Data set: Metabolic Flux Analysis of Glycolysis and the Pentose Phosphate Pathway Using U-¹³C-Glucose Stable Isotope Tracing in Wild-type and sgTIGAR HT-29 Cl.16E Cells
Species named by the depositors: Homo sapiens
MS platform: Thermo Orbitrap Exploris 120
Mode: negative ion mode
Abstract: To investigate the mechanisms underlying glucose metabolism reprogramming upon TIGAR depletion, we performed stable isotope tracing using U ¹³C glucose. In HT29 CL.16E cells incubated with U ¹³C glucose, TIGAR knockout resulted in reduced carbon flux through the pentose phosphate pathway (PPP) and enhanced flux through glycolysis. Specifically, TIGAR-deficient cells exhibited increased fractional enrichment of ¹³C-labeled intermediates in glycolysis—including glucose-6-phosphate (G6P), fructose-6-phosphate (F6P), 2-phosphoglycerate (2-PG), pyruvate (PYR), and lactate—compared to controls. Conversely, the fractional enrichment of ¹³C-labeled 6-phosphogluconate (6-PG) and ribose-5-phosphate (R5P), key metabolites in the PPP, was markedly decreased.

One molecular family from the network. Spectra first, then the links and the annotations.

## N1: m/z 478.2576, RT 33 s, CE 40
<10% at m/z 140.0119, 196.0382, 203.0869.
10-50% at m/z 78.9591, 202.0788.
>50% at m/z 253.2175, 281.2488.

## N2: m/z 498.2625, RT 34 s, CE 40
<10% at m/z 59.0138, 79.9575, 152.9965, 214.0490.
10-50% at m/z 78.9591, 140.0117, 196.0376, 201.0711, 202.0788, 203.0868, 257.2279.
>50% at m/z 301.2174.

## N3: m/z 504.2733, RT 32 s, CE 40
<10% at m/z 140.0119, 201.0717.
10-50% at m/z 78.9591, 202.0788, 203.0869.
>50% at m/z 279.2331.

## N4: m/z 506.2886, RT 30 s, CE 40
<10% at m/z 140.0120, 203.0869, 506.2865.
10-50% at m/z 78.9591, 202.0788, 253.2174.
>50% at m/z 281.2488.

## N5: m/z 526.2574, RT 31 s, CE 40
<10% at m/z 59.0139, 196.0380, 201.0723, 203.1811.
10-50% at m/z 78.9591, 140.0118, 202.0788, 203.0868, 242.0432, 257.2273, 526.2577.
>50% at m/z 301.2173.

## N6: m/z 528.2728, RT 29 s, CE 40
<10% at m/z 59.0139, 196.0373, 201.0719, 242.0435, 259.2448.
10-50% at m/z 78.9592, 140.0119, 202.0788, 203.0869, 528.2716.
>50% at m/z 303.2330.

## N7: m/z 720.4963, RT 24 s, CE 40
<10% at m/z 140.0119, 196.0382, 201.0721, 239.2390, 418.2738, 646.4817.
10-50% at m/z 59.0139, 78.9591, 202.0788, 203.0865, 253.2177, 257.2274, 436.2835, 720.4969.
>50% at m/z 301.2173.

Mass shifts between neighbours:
N2 to N7: +222.2338, +C16H30
N2 to N5: +27.9950, +CO
N5 to N6: +2.0154, +H2
N1 to N5: +47.9999, +C4
N3 to N6: +23.9995, +C2
N3 to N4: +2.0153, +H2

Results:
N7: Fragments: 436.2835 C21H43NO6P-, 301.2173 C20H29O2-, 78.9591 O3P-. Likely formula C41H72NO7P ([M-H]-, ion C41H71NO7P-). Class: Glycerophospholipids. Estimated probability 0.97.
N2: Peaks explained: 301.2174 C20H29O2-, 78.9591 O3P-. Lipid: LPE 20:5 (C25H42NO7P, [M-H]-).
N5: Likely formula C26H42NO8P ([M-H]-, ion C26H41NO8P-). Class: Glycerophospholipids.
N6: Likely formula C26H44NO8P ([M-H]-, ion C26H43NO8P-). Estimated probability 0.84.
N1: Likely formula C22H42NO8P ([M-H]-, ion C22H41NO8P-). Class: Glycerophospholipids. Estimated probability 0.85.
N3: Best ion formula, uncertain: C24H43NO8P-. Another ion of the same compound would help confirm this. Estimated probability 0.89.
N4: Likely formula C24H46NO8P ([M-H]-, ion C24H45NO8P-). Class: Glycerophospholipids.
